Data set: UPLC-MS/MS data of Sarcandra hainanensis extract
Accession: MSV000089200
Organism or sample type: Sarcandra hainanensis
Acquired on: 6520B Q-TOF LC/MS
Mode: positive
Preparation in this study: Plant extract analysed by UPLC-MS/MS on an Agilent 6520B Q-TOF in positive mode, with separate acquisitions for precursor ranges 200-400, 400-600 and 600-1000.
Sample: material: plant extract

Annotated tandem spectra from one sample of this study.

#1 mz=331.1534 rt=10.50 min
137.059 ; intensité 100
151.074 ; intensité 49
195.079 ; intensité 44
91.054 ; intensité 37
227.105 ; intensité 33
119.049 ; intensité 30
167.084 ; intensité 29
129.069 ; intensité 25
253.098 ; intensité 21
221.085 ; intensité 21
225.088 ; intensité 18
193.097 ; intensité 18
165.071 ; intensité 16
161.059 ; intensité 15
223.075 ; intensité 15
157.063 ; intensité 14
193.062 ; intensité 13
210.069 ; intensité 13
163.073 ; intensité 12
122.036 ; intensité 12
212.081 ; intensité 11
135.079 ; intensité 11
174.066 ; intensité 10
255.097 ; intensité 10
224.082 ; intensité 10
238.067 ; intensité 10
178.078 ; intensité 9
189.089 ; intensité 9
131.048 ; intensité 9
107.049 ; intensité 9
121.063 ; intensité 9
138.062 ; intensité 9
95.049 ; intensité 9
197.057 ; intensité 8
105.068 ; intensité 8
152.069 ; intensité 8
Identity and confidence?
Composition C19H23O5+; not identified further. Confidence 1.00.
Peak assignments: 91.054 C7H7+ | 95.049 C6H7O+ | 105.068 C8H9+ | 107.049 C7H7O+ | 119.049 C8H7O+ | 121.063 C8H9O+ | 131.048 C9H7O+ | 135.079 C9H11O+ (C10H12O4 lost) | 137.059 C8H9O2+ (C11H14O3 lost) | 151.074 C9H11O2+ (C10H12O3 lost) | 157.063 C11H9O+ (C8H14O4 lost) | 161.059 C10H9O2+ (C9H14O3 lost) | 163.073 C10H11O2+ (C9H12O3 lost) | 167.084 C13H11+ (C6H12O5 lost) | 189.089 C12H13O2+ (C7H10O3 lost) | 195.079 C14H11O+ (C5H12O4 lost) | 197.057 C13H9O2+ (C6H14O3 lost) | 225.088 C15H13O2+ (C4H10O3 lost) | 227.105 C15H15O2+ (C4H8O3 lost)

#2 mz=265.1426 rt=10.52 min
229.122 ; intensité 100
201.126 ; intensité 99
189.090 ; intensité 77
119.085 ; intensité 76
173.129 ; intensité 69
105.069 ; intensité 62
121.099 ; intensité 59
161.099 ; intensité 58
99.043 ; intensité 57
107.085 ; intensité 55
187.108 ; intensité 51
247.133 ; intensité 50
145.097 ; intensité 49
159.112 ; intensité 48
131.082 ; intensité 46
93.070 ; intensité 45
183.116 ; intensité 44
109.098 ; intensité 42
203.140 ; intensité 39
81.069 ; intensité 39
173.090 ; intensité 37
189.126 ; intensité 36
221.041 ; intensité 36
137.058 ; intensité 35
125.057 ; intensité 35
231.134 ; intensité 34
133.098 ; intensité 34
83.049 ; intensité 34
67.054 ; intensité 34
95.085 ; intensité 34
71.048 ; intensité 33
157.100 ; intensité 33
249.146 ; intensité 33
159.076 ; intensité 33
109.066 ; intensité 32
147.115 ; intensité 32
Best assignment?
Composition C15H21O4+; not identified further. Confidence 1.00.
Peak assignments: 67.054 C5H7+ (C10H14O4 lost) | 71.048 C4H7O+ (C11H14O3 lost) | 81.069 C6H9+ (C9H12O4 lost) | 83.049 C5H7O+ (C10H14O3 lost) | 93.070 C7H9+ (C8H12O4 lost) | 95.085 C7H11+ (C8H10O4 lost) | 99.043 C5H7O2+ (C10H14O2 lost) | 105.069 C8H9+ (C7H12O4 lost) | 107.085 C8H11+ (C7H10O4 lost) | 109.066 C7H9O+ (C8H12O3 lost) | 119.085 C9H11+ (C6H10O4 lost) | 137.058 C8H9O2+ (C7H12O2 lost) | 147.115 C11H15+ (C4H6O4 lost) | 157.100 C12H13+ (C3H8O4 lost) | 183.116 C14H15+ (CH6O4 lost) | 189.090 C12H13O2+ (C3H8O2 lost) | 189.126 C13H17O+ (C2H4O3 lost) | 201.126 C14H17O+ (CH2O2 + H2O lost) | 229.122 C15H17O2+ (2 H2O lost) | 247.133 C15H19O3+ (H2O lost)

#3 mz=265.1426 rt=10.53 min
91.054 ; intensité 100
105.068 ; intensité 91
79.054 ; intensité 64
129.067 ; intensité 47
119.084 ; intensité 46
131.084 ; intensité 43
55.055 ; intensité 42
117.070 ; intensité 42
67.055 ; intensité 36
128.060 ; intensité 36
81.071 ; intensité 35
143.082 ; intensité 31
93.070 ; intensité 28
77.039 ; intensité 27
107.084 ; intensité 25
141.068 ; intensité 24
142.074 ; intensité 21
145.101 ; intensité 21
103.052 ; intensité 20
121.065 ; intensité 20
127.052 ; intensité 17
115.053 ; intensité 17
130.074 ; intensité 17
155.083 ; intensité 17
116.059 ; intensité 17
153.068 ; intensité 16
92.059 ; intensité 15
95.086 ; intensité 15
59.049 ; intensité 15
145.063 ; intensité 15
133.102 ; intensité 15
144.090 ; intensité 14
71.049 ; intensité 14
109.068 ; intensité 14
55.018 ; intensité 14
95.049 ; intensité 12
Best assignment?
Likely formula C15H20O4 ([M+H]+, ion C15H21O4+). Class: Prenol lipids. Confidence 0.97.
Peak assignments: 55.018 C3H3O+ | 55.055 C4H7+ | 59.049 C3H7O+ | 67.055 C5H7+ (C10H14O4 lost) | 71.049 C4H7O+ (C11H14O3 lost) | 77.039 C6H5+ (C9H16O4 lost) | 79.054 C6H7+ (C9H14O4 lost) | 81.071 C6H9+ (C9H12O4 lost) | 91.054 C7H7+ (C8H14O4 lost) | 93.070 C7H9+ (C8H12O4 lost) | 95.049 C6H7O+ (C9H14O3 lost) | 95.086 C7H11+ (C8H10O4 lost) | 105.068 C8H9+ (C7H12O4 lost) | 107.084 C8H11+ (C7H10O4 lost) | 115.053 C9H7+ (C6H14O4 lost) | 117.070 C9H9+ (C6H12O4 lost) | 119.084 C9H11+ (C6H10O4 lost) | 121.065 C8H9O+ (C7H12O3 lost) | 127.052 C10H7+ (C5H14O4 lost) | 141.068 C11H9+ (C4H12O4 lost) | 145.063 C10H9O+ (C5H12O3 lost) | 153.068 C12H9+ (C3H12O4 lost)
Candidates for C15H20O4 [M+H]+, with the chance of each: C=C1C(=O)OCC1CC=C(C)CC1CC(C)C(=O)O1: 0.28 | not listed: 0.72

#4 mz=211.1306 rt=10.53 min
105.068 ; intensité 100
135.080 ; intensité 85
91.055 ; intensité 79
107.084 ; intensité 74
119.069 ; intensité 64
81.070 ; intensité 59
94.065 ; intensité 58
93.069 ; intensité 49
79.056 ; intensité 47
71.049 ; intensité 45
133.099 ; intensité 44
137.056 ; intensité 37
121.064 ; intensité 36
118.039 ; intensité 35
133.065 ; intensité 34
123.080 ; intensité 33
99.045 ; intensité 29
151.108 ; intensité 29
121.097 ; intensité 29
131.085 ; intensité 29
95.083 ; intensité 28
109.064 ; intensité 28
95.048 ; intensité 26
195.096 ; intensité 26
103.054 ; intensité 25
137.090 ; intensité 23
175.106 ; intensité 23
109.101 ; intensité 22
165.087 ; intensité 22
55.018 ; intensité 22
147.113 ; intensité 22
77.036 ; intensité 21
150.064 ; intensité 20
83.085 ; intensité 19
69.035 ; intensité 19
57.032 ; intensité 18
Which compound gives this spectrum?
Composition C12H19O3+; not identified further. Confidence 0.97.
Peak assignments: 55.018 C3H3O+ (C9H16O2 lost) | 57.032 C3H5O+ (C9H14O2 lost) | 71.049 C4H7O+ (C8H12O2 lost) | 81.070 C6H9+ (C6H10O3 lost) | 83.085 C6H11+ (C6H8O3 lost) | 91.055 C7H7+ (C5H12O3 lost) | 93.069 C7H9+ (C5H10O3 lost) | 95.048 C6H7O+ (C6H12O2 lost) | 99.045 C5H7O2+ (C7H12O lost) | 103.054 C8H7+ (C4H12O3 lost) | 105.068 C8H9+ (C4H10O3 lost) | 107.084 C8H11+ (C4H8O3 lost) | 109.064 C7H9O+ (C5H10O2 lost) | 109.101 C8H13+ (C4H6O3 lost) | 119.069 C5H11O3+ (C7H8 lost) | 121.064 C8H9O+ (C4H10O2 lost) | 123.080 C8H11O+ (C4H8O2 lost) | 133.065 C9H9O+ (C3H10O2 lost) | 135.080 C9H11O+ (C3H8O2 lost)
Candidates for C12H18O3 [M+H]+, with the chance of each: Jasmonic acid, CCC=CCC1C(=O)CCC1CC(=O)O: 0.28 | not listed: 0.72

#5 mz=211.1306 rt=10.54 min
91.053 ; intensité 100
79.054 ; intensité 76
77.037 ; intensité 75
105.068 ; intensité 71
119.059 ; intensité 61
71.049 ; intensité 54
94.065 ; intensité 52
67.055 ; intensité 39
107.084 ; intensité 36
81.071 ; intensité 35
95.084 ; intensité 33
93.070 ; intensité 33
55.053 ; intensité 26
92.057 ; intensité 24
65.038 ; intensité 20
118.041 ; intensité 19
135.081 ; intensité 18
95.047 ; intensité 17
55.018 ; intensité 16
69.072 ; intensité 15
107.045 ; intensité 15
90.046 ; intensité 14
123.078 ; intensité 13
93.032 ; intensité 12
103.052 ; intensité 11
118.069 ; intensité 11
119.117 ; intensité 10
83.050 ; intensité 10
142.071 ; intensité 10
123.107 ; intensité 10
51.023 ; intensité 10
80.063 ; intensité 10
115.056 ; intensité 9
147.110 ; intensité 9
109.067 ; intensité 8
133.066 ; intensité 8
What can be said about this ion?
Likely formula C12H18O3 ([M+H]+, ion C12H19O3+). Confidence 0.91.
Peak assignments: 51.023 C4H3+ (C8H16O3 lost) | 55.018 C3H3O+ (C9H16O2 lost) | 55.053 C4H7+ (C8H12O3 lost) | 65.038 C5H5+ (C7H14O3 lost) | 71.049 C4H7O+ (C8H12O2 lost) | 77.037 C6H5+ (C6H14O3 lost) | 79.054 C6H7+ (C6H12O3 lost) | 83.050 C5H7O+ (C7H12O2 lost) | 91.053 C7H7+ (C5H12O3 lost) | 93.032 C6H5O+ (C6H14O2 lost) | 93.070 C7H9+ (C5H10O3 lost) | 95.084 C7H11+ (C5H8O3 lost) | 105.068 C8H9+ (C4H10O3 lost) | 107.084 C8H11+ (C4H8O3 lost) | 135.081 C9H11O+ (C3H8O2 lost)

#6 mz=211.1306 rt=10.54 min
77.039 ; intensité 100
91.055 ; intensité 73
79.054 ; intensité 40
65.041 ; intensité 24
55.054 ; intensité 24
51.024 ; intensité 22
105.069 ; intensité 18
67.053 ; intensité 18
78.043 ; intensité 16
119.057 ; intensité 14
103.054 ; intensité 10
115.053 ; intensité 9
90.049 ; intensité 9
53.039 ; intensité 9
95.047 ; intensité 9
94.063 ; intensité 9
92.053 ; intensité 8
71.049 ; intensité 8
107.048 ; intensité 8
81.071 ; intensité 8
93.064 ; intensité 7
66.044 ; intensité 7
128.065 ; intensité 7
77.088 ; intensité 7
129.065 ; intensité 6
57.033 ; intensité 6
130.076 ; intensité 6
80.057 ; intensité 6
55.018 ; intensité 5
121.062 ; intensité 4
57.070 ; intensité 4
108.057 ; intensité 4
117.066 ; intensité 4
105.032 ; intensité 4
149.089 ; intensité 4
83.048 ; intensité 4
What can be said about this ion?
Likely formula C12H18O3 ([M+H]+, ion C12H19O3+). Confidence 0.92.
Peak assignments: 51.024 C4H3+ (C8H16O3 lost) | 53.039 C4H5+ (C8H14O3 lost) | 55.018 C3H3O+ (C9H16O2 lost) | 55.054 C4H7+ (C8H12O3 lost) | 57.033 C3H5O+ (C9H14O2 lost) | 57.070 C4H9+ (C8H10O3 lost) | 67.053 C5H7+ (C7H12O3 lost) | 71.049 C4H7O+ (C8H12O2 lost) | 77.039 C6H5+ (C6H14O3 lost) | 79.054 C6H7+ (C6H12O3 lost) | 81.071 C6H9+ (C6H10O3 lost) | 91.055 C7H7+ (C5H12O3 lost) | 103.054 C8H7+ (C4H12O3 lost) | 105.069 C8H9+ (C4H10O3 lost) | 107.048 C7H7O+ (C5H12O2 lost) | 115.053 C9H7+ (C3H12O3 lost)

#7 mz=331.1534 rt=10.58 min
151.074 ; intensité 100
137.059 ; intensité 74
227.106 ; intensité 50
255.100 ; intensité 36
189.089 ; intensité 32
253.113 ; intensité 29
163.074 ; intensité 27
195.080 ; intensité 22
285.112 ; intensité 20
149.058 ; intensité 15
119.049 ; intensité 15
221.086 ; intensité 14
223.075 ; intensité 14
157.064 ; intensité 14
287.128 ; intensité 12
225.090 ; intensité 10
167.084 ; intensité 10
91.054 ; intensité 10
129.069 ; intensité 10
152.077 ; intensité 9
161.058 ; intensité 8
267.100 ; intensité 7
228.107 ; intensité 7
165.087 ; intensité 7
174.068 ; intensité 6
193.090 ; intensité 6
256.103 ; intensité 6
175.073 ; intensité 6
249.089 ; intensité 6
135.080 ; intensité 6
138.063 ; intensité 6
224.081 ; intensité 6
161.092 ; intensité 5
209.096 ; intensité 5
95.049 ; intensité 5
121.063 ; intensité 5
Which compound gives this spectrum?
Likely formula C19H22O5 ([M+H]+, ion C19H23O5+). Confidence 0.93.
Peak assignments: 91.054 C7H7+ | 95.049 C6H7O+ | 119.049 C8H7O+ | 121.063 C8H9O+ | 135.080 C9H11O+ (C10H12O4 lost) | 137.059 C8H9O2+ (C11H14O3 lost) | 149.058 C9H9O2+ (C10H14O3 lost) | 151.074 C9H11O2+ (C10H12O3 lost) | 157.064 C11H9O+ (C8H14O4 lost) | 161.058 C10H9O2+ (C9H14O3 lost) | 163.074 C10H11O2+ (C9H12O3 lost) | 167.084 C13H11+ (C6H12O5 lost) | 175.073 C11H11O2+ (C8H12O3 lost) | 189.089 C12H13O2+ (C7H10O3 lost) | 195.080 C14H11O+ (C5H12O4 lost) | 209.096 C15H13O+ (C4H10O4 lost) | 225.090 C15H13O2+ (C4H10O3 lost) | 227.106 C15H15O2+ (C4H8O3 lost) | 249.089 C17H13O2+ (C2H10O3 lost) | 255.100 C16H15O3+ (C3H8O2 lost) | 267.100 C17H15O3+ (C2H8O2 lost) | 285.112 C17H17O4+ (C2H6O lost) | 287.128 C17H19O4+ (C2H4O lost)

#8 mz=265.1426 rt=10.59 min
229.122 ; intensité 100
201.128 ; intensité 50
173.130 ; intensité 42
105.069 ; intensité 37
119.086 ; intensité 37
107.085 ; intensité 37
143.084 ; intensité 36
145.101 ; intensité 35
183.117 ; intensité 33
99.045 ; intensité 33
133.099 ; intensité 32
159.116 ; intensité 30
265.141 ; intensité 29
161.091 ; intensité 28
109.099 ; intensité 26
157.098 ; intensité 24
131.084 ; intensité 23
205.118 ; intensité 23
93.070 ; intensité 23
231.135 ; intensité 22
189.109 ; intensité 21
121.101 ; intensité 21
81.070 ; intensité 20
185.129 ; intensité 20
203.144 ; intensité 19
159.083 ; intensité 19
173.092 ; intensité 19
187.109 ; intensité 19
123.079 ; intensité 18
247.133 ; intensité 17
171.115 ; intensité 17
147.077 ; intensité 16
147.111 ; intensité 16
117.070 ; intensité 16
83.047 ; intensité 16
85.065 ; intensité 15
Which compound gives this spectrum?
Composition C15H21O4+; not identified further. Confidence 0.99.
Peak assignments: 81.070 C6H9+ (C9H12O4 lost) | 83.047 C5H7O+ (C10H14O3 lost) | 85.065 C5H9O+ (C10H12O3 lost) | 93.070 C7H9+ (C8H12O4 lost) | 105.069 C8H9+ (C7H12O4 lost) | 107.085 C8H11+ (C7H10O4 lost) | 109.099 C8H13+ (C7H8O4 lost) | 117.070 C9H9+ (C6H12O4 lost) | 119.086 C9H11+ (C6H10O4 lost) | 123.079 C8H11O+ (C7H10O3 lost) | 143.084 C11H11+ (C4H10O4 lost) | 159.116 C12H15+ (C3H6O4 lost) | 171.115 C13H15+ (C2H6O4 lost) | 183.117 C14H15+ (CH6O4 lost) | 201.128 C14H17O+ (CH2O2 + H2O lost) | 229.122 C15H17O2+ (2 H2O lost) | 247.133 C15H19O3+ (H2O lost) | 265.141 precursor
Candidates for C15H20O4 [M+H]+, with the chance of each: Burrodin, C=C1C(=O)OC2CC(C)C3C(O)CC(=O)C3(C)CC12: 0.10 | not listed: 0.90

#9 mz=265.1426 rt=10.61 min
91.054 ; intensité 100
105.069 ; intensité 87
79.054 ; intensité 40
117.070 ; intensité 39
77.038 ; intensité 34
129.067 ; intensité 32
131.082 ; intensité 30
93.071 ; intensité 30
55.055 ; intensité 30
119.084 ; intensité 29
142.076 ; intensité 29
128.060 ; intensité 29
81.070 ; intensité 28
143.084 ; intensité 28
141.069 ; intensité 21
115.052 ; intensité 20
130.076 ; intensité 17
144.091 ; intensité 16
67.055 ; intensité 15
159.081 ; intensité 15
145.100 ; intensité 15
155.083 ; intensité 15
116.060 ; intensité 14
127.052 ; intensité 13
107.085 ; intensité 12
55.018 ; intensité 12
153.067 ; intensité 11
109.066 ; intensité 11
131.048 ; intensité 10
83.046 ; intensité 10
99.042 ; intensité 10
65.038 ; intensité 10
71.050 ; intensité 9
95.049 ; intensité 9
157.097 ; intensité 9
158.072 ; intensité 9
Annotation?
Likely formula C15H20O4 ([M+H]+, ion C15H21O4+). Class: Prenol lipids. Confidence 0.97.
Peak assignments: 55.018 C3H3O+ | 55.055 C4H7+ | 65.038 C5H5+ | 67.055 C5H7+ (C10H14O4 lost) | 71.050 C4H7O+ (C11H14O3 lost) | 77.038 C6H5+ (C9H16O4 lost) | 79.054 C6H7+ (C9H14O4 lost) | 81.070 C6H9+ (C9H12O4 lost) | 91.054 C7H7+ (C8H14O4 lost) | 95.049 C6H7O+ (C9H14O3 lost) | 99.042 C5H7O2+ (C10H14O2 lost) | 105.069 C8H9+ (C7H12O4 lost) | 107.085 C8H11+ (C7H10O4 lost) | 109.066 C7H9O+ (C8H12O3 lost) | 117.070 C9H9+ (C6H12O4 lost) | 119.084 C9H11+ (C6H10O4 lost) | 127.052 C10H7+ (C5H14O4 lost) | 131.048 C9H7O+ (C6H14O3 lost) | 141.069 C11H9+ (C4H12O4 lost) | 143.084 C11H11+ (C4H10O4 lost) | 159.081 C11H11O+ (C4H10O3 lost)
Candidates for C15H20O4 [M+H]+, with the chance of each: C=C1C(=O)OCC1CC=C(C)CC1CC(C)C(=O)O1: 0.28 | not listed: 0.72

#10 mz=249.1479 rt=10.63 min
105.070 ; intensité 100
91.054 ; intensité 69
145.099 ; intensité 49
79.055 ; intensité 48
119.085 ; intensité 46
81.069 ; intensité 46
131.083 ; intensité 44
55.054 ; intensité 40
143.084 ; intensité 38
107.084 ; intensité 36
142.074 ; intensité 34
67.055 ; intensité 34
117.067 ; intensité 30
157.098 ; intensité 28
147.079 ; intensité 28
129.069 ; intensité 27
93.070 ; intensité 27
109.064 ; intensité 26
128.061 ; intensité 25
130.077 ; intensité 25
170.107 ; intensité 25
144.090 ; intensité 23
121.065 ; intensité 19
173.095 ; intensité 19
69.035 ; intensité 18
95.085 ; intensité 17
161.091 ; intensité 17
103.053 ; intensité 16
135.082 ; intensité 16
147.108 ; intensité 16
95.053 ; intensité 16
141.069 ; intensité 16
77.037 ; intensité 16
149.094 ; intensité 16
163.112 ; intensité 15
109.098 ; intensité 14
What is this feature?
Likely formula C15H20O3 ([M+H]+, ion C15H21O3+). Class: Prenol lipids. Confidence 0.92.
Peak assignments: 55.054 C4H7+ (C11H14O3 lost) | 67.055 C5H7+ (C10H14O3 lost) | 69.035 C4H5O+ (C11H16O2 lost) | 77.037 C6H5+ (C9H16O3 lost) | 79.055 C6H7+ (C9H14O3 lost) | 81.069 C6H9+ (C9H12O3 lost) | 91.054 C7H7+ (C8H14O3 lost) | 93.070 C7H9+ (C8H12O3 lost) | 95.085 C7H11+ (C8H10O3 lost) | 103.053 C8H7+ (C7H14O3 lost) | 105.070 C8H9+ (C7H12O3 lost) | 107.084 C8H11+ (C7H10O3 lost) | 109.064 C7H9O+ (C8H12O2 lost) | 119.085 C9H11+ (C6H10O3 lost) | 121.065 C8H9O+ (C7H12O2 lost) | 143.084 C11H11+ (C4H10O3 lost) | 147.079 C10H11O+ (C5H10O2 lost) | 163.112 C11H15O+ (C4H6O2 lost) | 173.095 C12H13O+ (C3H8O2 lost)

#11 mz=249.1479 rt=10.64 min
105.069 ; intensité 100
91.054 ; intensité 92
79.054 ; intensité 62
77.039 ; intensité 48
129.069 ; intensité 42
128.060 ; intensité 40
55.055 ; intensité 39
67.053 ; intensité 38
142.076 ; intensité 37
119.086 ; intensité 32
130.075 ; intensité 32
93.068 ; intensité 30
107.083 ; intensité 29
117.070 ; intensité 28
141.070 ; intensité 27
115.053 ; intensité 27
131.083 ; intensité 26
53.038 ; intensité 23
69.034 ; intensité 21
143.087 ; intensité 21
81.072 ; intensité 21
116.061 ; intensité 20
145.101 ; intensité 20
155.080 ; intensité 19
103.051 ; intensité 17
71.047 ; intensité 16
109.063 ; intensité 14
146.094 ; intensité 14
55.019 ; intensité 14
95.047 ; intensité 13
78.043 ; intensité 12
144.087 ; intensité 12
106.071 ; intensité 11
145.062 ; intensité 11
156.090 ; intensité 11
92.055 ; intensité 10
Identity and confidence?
Likely formula C15H20O3 ([M+H]+, ion C15H21O3+). Class: Prenol lipids. Confidence 0.95.
Peak assignments: 53.038 C4H5+ (C11H16O3 lost) | 55.019 C3H3O+ (C12H18O2 lost) | 55.055 C4H7+ (C11H14O3 lost) | 67.053 C5H7+ (C10H14O3 lost) | 69.034 C4H5O+ (C11H16O2 lost) | 71.047 C4H7O+ (C11H14O2 lost) | 77.039 C6H5+ (C9H16O3 lost) | 79.054 C6H7+ (C9H14O3 lost) | 91.054 C7H7+ (C8H14O3 lost) | 93.068 C7H9+ (C8H12O3 lost) | 95.047 C6H7O+ (C9H14O2 lost) | 105.069 C8H9+ (C7H12O3 lost) | 109.063 C7H9O+ (C8H12O2 lost) | 115.053 C9H7+ (C6H14O3 lost) | 117.070 C9H9+ (C6H12O3 lost) | 119.086 C9H11+ (C6H10O3 lost)

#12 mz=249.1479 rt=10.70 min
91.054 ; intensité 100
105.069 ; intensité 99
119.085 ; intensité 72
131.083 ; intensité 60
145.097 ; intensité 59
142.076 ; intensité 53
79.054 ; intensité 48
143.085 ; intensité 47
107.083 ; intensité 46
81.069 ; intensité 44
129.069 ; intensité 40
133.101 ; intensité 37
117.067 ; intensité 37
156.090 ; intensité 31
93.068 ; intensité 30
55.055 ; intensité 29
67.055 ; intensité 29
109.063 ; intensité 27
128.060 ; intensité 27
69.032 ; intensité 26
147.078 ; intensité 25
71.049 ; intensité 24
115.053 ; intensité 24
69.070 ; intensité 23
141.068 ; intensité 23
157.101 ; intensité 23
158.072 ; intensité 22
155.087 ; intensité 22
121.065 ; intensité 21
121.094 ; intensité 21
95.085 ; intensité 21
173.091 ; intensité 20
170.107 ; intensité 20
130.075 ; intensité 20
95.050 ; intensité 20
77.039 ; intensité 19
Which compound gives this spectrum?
Likely formula C15H20O3 ([M+H]+, ion C15H21O3+). Class: Prenol lipids. Confidence 0.93.
Peak assignments: 55.055 C4H7+ (C11H14O3 lost) | 67.055 C5H7+ (C10H14O3 lost) | 69.032 C4H5O+ (C11H16O2 lost) | 69.070 C5H9+ (C10H12O3 lost) | 71.049 C4H7O+ (C11H14O2 lost) | 77.039 C6H5+ (C9H16O3 lost) | 79.054 C6H7+ (C9H14O3 lost) | 81.069 C6H9+ (C9H12O3 lost) | 91.054 C7H7+ (C8H14O3 lost) | 93.068 C7H9+ (C8H12O3 lost) | 95.050 C6H7O+ (C9H14O2 lost) | 95.085 C7H11+ (C8H10O3 lost) | 105.069 C8H9+ (C7H12O3 lost) | 109.063 C7H9O+ (C8H12O2 lost) | 115.053 C9H7+ (C6H14O3 lost) | 119.085 C9H11+ (C6H10O3 lost) | 121.065 C8H9O+ (C7H12O2 lost) | 143.085 C11H11+ (C4H10O3 lost) | 147.078 C10H11O+ (C5H10O2 lost) | 157.101 C12H13+ (C3H8O3 lost)

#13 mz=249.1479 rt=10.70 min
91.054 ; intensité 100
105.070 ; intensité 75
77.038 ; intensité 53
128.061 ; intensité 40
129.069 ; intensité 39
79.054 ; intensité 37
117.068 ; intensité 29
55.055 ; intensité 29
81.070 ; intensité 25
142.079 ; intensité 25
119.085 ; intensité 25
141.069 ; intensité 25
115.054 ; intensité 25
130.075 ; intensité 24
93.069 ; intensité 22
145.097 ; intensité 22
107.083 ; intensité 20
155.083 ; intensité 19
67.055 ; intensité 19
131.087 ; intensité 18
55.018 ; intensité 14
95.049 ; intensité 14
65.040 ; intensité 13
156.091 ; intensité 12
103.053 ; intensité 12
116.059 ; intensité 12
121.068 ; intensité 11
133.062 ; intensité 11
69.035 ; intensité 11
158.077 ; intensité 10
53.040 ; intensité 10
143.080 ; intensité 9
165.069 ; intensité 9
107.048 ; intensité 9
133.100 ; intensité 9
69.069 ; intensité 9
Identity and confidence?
Likely formula C15H20O3 ([M+H]+, ion C15H21O3+). Class: Prenol lipids. Confidence 0.95.
Peak assignments: 55.018 C3H3O+ (C12H18O2 lost) | 55.055 C4H7+ (C11H14O3 lost) | 65.040 C5H5+ (C10H16O3 lost) | 67.055 C5H7+ (C10H14O3 lost) | 69.035 C4H5O+ (C11H16O2 lost) | 69.069 C5H9+ (C10H12O3 lost) | 77.038 C6H5+ (C9H16O3 lost) | 79.054 C6H7+ (C9H14O3 lost) | 81.070 C6H9+ (C9H12O3 lost) | 91.054 C7H7+ (C8H14O3 lost) | 93.069 C7H9+ (C8H12O3 lost) | 95.049 C6H7O+ (C9H14O2 lost) | 103.053 C8H7+ (C7H14O3 lost) | 105.070 C8H9+ (C7H12O3 lost) | 107.048 C7H7O+ (C8H14O2 lost) | 107.083 C8H11+ (C7H10O3 lost) | 115.054 C9H7+ (C6H14O3 lost) | 117.068 C9H9+ (C6H12O3 lost) | 119.085 C9H11+ (C6H10O3 lost) | 155.083 C12H11+ (C3H10O3 lost) | 165.069 C13H9+ (C2H12O3 lost)

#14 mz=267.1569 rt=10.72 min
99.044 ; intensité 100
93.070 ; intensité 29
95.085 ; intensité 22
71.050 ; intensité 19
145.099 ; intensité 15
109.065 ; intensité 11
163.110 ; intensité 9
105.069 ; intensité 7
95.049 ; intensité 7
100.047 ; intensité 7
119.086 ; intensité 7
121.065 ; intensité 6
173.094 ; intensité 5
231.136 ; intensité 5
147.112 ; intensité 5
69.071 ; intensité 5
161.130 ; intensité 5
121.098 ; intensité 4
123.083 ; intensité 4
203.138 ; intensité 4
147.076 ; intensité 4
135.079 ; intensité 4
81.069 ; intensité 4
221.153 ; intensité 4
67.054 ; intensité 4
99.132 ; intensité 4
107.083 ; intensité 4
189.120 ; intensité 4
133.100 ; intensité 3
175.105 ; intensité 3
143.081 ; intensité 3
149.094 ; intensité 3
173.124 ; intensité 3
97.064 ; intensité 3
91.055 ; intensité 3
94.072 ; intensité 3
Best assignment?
Composition C15H23O4+; not identified further. Confidence 0.99.
Peak assignments: 69.071 C5H9+ (C10H14O4 lost) | 71.050 C4H7O+ (C11H16O3 lost) | 93.070 C7H9+ (C8H14O4 lost) | 95.049 C6H7O+ (C9H16O3 lost) | 95.085 C7H11+ (C8H12O4 lost) | 99.044 C5H7O2+ (C10H16O2 lost) | 105.069 C8H9+ (C7H14O4 lost) | 109.065 C7H9O+ (C8H14O3 lost) | 119.086 C9H11+ (C6H12O4 lost) | 121.065 C8H9O+ (C7H14O3 lost) | 163.110 C11H15O+ (C4H8O3 lost) | 173.094 C12H13O+ (C3H10O3 lost) | 231.136 C15H19O2+ (2 H2O lost)

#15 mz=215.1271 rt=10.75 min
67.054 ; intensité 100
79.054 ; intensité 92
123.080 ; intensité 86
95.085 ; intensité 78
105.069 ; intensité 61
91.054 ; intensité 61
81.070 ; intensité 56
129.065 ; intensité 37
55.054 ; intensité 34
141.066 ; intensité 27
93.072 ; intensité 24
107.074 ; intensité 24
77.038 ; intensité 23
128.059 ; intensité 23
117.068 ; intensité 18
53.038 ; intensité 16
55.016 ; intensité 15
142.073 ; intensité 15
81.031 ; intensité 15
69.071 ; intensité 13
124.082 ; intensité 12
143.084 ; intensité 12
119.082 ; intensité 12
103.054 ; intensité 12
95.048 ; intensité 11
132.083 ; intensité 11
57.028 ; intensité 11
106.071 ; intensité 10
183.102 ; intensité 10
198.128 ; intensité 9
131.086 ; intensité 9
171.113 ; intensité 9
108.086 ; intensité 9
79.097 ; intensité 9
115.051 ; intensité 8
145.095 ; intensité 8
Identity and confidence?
Likely formula C11H18O4 ([M+H]+, ion C11H19O4+). Confidence 0.85.
Peak assignments: 53.038 C4H5+ (C7H14O4 lost) | 55.054 C4H7+ (C7H12O4 lost) | 67.054 C5H7+ (C6H12O4 lost) | 69.071 C5H9+ (C6H10O4 lost) | 77.038 C6H5+ (C5H14O4 lost) | 79.054 C6H7+ (C5H12O4 lost) | 81.070 C6H9+ (C5H10O4 lost) | 91.054 C7H7+ (C4H12O4 lost) | 95.048 C6H7O+ (C5H12O3 lost) | 95.085 C7H11+ (C4H8O4 lost) | 103.054 C8H7+ (C3H12O4 lost) | 105.069 C8H9+ (C3H10O4 lost) | 117.068 C9H9+ (C2H10O4 lost) | 123.080 C8H11O+ (C3H8O3 lost) | 143.084 C11H11+ (H8O4 lost) | 183.102 C10H15O3+ (CH4O lost)

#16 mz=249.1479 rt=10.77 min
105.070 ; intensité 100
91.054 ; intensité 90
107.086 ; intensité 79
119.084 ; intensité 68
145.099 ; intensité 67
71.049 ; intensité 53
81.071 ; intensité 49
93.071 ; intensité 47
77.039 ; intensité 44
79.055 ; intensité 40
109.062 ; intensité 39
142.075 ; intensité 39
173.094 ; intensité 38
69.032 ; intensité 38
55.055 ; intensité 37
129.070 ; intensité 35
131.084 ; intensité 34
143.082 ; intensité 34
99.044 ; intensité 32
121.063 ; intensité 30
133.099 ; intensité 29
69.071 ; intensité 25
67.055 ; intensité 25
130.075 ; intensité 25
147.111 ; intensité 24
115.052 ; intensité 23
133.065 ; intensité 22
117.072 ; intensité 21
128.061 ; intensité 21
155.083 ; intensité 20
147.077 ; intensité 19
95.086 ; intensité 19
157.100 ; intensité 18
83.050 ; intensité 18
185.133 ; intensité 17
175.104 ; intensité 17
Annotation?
Likely formula C15H20O3 ([M+H]+, ion C15H21O3+). Class: Prenol lipids. Confidence 0.92.
Peak assignments: 55.055 C4H7+ (C11H14O3 lost) | 67.055 C5H7+ (C10H14O3 lost) | 69.032 C4H5O+ (C11H16O2 lost) | 69.071 C5H9+ (C10H12O3 lost) | 71.049 C4H7O+ (C11H14O2 lost) | 77.039 C6H5+ (C9H16O3 lost) | 79.055 C6H7+ (C9H14O3 lost) | 83.050 C5H7O+ (C10H14O2 lost) | 91.054 C7H7+ (C8H14O3 lost) | 93.071 C7H9+ (C8H12O3 lost) | 95.086 C7H11+ (C8H10O3 lost) | 99.044 C5H7O2+ (C10H14O lost) | 105.070 C8H9+ (C7H12O3 lost) | 107.086 C8H11+ (C7H10O3 lost) | 119.084 C9H11+ (C6H10O3 lost) | 121.063 C8H9O+ (C7H12O2 lost) | 133.065 C9H9O+ (C6H12O2 lost) | 157.100 C12H13+ (C3H8O3 lost) | 173.094 C12H13O+ (C3H8O2 lost) | 185.133 C14H17+ (CH2O2 + H2O lost)

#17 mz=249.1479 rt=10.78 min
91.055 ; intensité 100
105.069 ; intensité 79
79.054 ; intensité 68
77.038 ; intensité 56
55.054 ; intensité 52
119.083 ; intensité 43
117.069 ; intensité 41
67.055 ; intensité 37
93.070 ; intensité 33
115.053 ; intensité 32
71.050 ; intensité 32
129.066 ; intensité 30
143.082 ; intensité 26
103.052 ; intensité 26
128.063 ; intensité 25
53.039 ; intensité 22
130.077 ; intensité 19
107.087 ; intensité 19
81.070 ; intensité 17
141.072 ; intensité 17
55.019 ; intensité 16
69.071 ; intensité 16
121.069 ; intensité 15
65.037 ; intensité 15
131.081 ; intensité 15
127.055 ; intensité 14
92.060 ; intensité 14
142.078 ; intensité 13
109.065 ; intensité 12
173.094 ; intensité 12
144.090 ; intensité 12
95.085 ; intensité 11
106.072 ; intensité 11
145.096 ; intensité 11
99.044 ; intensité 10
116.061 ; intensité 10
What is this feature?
Likely formula C15H20O3 ([M+H]+, ion C15H21O3+). Class: Prenol lipids. Confidence 0.95.
Peak assignments: 53.039 C4H5+ (C11H16O3 lost) | 55.019 C3H3O+ (C12H18O2 lost) | 55.054 C4H7+ (C11H14O3 lost) | 65.037 C5H5+ (C10H16O3 lost) | 67.055 C5H7+ (C10H14O3 lost) | 69.071 C5H9+ (C10H12O3 lost) | 71.050 C4H7O+ (C11H14O2 lost) | 77.038 C6H5+ (C9H16O3 lost) | 79.054 C6H7+ (C9H14O3 lost) | 81.070 C6H9+ (C9H12O3 lost) | 91.055 C7H7+ (C8H14O3 lost) | 93.070 C7H9+ (C8H12O3 lost) | 95.085 C7H11+ (C8H10O3 lost) | 99.044 C5H7O2+ (C10H14O lost) | 103.052 C8H7+ (C7H14O3 lost) | 105.069 C8H9+ (C7H12O3 lost) | 109.065 C7H9O+ (C8H12O2 lost) | 115.053 C9H7+ (C6H14O3 lost) | 117.069 C9H9+ (C6H12O3 lost) | 127.055 C10H7+ (C5H14O3 lost) | 173.094 C12H13O+ (C3H8O2 lost)

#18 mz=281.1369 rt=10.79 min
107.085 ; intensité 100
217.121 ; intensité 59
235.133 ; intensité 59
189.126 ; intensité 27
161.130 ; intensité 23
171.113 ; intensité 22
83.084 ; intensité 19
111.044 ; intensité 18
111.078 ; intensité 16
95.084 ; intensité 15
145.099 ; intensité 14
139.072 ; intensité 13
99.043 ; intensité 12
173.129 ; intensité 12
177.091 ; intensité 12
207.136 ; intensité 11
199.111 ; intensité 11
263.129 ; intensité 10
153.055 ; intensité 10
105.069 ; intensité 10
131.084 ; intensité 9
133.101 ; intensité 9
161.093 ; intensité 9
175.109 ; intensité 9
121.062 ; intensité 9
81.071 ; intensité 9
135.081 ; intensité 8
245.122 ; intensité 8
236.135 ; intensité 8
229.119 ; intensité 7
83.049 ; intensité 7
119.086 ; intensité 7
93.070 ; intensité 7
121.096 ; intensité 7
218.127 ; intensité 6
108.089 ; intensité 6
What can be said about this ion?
Likely formula C15H20O5 ([M+H]+, ion C15H21O5+). Confidence 0.82.
Peak assignments: 81.071 C6H9+ | 83.049 C5H7O+ (C10H14O4 lost) | 83.084 C6H11+ (C9H10O5 lost) | 93.070 C7H9+ (C8H12O5 lost) | 95.084 C7H11+ (C8H10O5 lost) | 99.043 C5H7O2+ (C10H14O3 lost) | 105.069 C8H9+ (C7H12O5 lost) | 107.085 C8H11+ (C7H10O5 lost) | 111.044 C6H7O2+ (C9H14O3 lost) | 119.086 C9H11+ (C6H10O5 lost) | 135.081 C9H11O+ (C6H10O4 lost) | 153.055 C8H9O3+ (C7H12O2 lost) | 161.130 C12H17+ (C3H4O5 lost) | 177.091 C11H13O2+ (C4H8O3 lost) | 189.126 C13H17O+ (C2H4O4 lost) | 199.111 C14H15O+ (CH6O4 lost) | 207.136 C13H19O2+ (C2H2O3 lost) | 217.121 C14H17O2+ (CH2O2 + H2O lost) | 235.133 C14H19O3+ (CH2O2 lost) | 263.129 C15H19O4+ (H2O lost)
Candidates for C15H20O5 [M+H]+, with the chance of each: CC1C(=O)OC2C1CCC1(C)C(=O)C(=O)C(O)C(C)C21: 0.10 | CC1CCC=C(C(=O)O)C1(C)CC1=C(CO)COC1=O: 0.03 | not listed: 0.87
